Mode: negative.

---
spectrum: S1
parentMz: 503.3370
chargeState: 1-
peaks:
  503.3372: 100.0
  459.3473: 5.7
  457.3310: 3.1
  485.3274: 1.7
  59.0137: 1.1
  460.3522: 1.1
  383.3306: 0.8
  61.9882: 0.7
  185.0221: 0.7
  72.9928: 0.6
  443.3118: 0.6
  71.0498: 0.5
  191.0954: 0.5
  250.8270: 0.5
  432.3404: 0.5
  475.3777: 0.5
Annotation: Main product ions: 485.3274 C30H45O5-, 459.3473 C29H47O4-. Ion formula C30H47O6-; adduct and structure open. Collision energy 27.5.

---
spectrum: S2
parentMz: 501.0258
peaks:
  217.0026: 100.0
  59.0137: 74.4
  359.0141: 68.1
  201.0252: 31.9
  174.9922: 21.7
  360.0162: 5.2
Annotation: No confident match or formula. Collision energy 27.5.

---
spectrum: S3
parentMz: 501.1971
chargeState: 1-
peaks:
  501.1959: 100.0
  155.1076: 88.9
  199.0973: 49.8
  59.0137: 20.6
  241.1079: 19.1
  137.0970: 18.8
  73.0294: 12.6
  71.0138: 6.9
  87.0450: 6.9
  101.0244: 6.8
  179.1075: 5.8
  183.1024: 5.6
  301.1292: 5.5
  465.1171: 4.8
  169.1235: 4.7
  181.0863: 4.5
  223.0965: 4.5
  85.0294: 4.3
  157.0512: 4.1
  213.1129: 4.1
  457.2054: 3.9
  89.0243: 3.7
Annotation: Best ion formula, uncertain: C23H33O12-. Collision energy 27.5.

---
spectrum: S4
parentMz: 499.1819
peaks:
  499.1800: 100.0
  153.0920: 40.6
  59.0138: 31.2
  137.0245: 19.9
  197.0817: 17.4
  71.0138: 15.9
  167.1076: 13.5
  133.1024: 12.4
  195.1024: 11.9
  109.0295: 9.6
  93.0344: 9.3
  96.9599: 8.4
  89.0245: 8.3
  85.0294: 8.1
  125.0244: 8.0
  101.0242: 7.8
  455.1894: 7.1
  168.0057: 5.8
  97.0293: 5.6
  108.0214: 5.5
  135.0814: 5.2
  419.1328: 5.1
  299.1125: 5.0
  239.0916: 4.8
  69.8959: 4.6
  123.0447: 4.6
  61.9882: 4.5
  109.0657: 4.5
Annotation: Not annotated. Collision energy 27.5.

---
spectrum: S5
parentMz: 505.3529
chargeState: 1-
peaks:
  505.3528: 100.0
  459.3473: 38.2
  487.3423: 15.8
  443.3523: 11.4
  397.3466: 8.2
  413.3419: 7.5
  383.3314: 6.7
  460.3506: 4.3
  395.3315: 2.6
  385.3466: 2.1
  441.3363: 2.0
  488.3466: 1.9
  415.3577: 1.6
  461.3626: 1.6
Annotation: Ion formula C30H49O6-; adduct and structure open. Collision energy 27.5.

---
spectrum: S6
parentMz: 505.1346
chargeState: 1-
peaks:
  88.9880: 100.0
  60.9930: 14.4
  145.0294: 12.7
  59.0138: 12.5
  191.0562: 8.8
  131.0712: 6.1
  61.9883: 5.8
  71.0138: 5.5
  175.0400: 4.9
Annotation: Ion C24H25O12-; neutral C24H26O12, RDBE 12; structure open. Collision energy 27.5.

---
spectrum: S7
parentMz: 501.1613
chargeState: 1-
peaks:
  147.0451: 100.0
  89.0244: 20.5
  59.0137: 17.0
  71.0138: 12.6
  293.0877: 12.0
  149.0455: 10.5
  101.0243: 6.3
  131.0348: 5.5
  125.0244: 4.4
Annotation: Main product ions: 147.0451 C9H7O2-, 89.0244 C3H5O3-, 59.0137 C2H3O2-. Ion formula C22H29O13-; adduct and structure open. Class: Cinnamic acids and derivatives. Collision energy 27.5.

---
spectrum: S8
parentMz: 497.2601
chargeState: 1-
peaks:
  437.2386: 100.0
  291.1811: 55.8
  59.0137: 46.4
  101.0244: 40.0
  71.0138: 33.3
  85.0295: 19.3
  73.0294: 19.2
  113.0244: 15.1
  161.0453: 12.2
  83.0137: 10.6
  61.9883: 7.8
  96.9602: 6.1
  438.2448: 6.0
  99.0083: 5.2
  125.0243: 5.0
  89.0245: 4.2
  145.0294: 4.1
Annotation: Assigned ions: 437.2386 C20H37O10-, 291.1811 C14H27O6-, 59.0137 C2H3O2-. Likely formula C20H38O10 ([M+CH3COO]-, ion C22H41O12-). Class: Fatty Acyls. Collision energy 27.5.
Candidates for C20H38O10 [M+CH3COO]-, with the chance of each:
CCCCCCCCOC1OC(COC2OC(C)C(O)C(O)C2O)C(O)C(O)C1O 0.09
CCC(CCOC1OC(COC2OC(C)C(O)C(O)C2O)C(O)C(O)C1O)C(C)C (in silico) 0.05
CCCCCCCCOC1OC(CO)C(O)C(OC2OC(C)C(O)C(O)C2O)C1O 0.04
CCCCCCCCOC1OC(CO)C(OC2OC(C)C(O)C(O)C2O)C(O)C1O 0.04
other 0.78

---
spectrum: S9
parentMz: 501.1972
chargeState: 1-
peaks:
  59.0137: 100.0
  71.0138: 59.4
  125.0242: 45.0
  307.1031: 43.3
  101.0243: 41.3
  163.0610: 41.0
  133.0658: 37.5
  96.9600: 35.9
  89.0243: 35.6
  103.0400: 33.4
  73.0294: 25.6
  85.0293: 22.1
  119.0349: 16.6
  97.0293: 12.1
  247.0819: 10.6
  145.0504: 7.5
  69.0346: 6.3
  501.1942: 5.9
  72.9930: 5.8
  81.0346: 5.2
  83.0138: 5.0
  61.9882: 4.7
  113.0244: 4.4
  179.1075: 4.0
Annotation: Likely formula C21H30O10 ([M+CH3COO]-, ion C23H33O12-). Collision energy 27.5.

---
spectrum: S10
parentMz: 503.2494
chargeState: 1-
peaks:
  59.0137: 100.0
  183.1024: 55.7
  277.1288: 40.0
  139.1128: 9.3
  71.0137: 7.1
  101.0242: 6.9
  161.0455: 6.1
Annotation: Ion formula C24H39O11-; adduct and structure open. Collision energy 27.5.

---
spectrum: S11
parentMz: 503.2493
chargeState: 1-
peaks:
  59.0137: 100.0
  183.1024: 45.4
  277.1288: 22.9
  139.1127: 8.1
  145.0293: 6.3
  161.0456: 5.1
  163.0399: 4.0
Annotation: Ion formula C24H39O11-; adduct and structure open. Collision energy 27.5.

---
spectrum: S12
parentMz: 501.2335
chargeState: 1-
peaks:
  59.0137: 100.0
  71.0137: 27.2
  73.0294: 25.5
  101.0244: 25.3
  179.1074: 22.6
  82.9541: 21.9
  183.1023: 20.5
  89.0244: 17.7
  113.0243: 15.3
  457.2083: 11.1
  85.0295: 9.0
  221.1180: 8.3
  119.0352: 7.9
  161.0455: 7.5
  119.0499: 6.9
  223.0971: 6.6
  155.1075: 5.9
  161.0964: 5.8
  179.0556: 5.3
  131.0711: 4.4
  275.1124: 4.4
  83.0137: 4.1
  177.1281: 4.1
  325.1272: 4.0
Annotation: Likely formula C24H38O11 ([M-H]-, ion C24H37O11-). Collision energy 27.5.

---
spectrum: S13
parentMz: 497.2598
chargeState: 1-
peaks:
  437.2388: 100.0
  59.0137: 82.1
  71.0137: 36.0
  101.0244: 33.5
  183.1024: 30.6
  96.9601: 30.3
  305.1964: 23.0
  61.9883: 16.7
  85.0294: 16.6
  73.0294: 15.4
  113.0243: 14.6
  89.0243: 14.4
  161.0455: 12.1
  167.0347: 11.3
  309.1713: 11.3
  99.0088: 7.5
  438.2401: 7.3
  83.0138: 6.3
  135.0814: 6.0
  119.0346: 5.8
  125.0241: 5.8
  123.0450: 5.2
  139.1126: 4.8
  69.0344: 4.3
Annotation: Peaks explained: 437.2388 C20H37O10-, 101.0244 C4H5O3-, 71.0137 C3H3O2-, 59.0137 C2H3O2-. Ion formula C22H41O12-; adduct and structure open. Collision energy 27.5.

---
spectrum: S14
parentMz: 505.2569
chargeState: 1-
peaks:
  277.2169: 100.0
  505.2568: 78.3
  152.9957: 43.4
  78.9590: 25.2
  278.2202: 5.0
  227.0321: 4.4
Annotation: Peaks explained: 277.2169 C18H29O2-, 152.9957 C3H6O5P-. LPG 18:3, C24H43O9P, [M-H]-; lysophosphatidylglycerol by its class-specific fragments. Collision energy 27.5.

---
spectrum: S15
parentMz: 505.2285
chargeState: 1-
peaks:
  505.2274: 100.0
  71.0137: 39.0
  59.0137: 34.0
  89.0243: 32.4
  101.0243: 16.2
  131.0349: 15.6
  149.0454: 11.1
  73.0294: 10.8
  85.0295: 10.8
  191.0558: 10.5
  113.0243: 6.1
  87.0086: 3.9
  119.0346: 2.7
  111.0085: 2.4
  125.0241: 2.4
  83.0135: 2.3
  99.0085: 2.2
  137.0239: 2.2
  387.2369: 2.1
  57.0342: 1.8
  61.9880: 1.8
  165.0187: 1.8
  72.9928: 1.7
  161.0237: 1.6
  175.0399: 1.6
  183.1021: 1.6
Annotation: Ion formula C23H37O12-; adduct and structure open. Collision energy 27.5.

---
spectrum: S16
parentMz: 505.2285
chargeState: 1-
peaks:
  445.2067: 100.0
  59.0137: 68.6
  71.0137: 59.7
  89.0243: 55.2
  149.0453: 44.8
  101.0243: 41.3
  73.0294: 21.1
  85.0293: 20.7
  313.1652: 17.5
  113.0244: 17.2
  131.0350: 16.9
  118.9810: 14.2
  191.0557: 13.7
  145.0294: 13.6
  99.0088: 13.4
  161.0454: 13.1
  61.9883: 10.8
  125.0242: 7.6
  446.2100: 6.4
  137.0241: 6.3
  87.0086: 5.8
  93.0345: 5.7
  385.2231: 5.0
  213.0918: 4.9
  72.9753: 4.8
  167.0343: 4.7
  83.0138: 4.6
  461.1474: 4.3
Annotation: Main product ions: 445.2067 C21H33O10-, 89.0243 C3H5O3-, 71.0137 C3H3O2-, 59.0137 C2H3O2-. Ion formula C23H37O12-; adduct and structure open. Collision energy 27.5.

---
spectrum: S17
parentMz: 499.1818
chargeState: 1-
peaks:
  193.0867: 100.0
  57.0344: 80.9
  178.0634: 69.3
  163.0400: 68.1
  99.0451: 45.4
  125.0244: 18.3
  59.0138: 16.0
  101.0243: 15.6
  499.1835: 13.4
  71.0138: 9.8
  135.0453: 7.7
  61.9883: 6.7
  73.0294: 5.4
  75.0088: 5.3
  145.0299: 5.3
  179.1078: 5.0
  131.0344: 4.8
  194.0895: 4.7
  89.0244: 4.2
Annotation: Ion formula C23H31O12-; adduct and structure open. Collision energy 27.5.

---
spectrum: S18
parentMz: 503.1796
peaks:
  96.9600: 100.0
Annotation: Unassigned. Collision energy 27.5.

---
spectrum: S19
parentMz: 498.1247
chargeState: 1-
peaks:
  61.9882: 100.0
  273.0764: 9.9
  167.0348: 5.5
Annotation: Formula only (level 4): ion C21H24NO13-; adduct uncertain. Collision energy 27.5.

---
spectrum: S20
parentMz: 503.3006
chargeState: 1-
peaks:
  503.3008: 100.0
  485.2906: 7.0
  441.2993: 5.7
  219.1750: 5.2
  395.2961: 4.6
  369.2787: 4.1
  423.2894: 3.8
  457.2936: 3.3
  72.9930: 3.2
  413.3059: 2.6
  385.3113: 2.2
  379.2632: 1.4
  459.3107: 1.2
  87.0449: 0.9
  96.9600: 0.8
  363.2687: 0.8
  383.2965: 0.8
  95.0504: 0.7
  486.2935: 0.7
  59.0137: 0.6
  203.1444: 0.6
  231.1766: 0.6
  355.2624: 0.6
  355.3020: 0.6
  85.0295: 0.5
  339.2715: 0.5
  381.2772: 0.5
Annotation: Ion formula C29H43O7-; adduct and structure open. Collision energy 27.5.

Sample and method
Study organism: Salix chienii
Instrument: Q Exactive
Title: Reference metabolome of Salix chienii, several tissues, redundant spectra removed
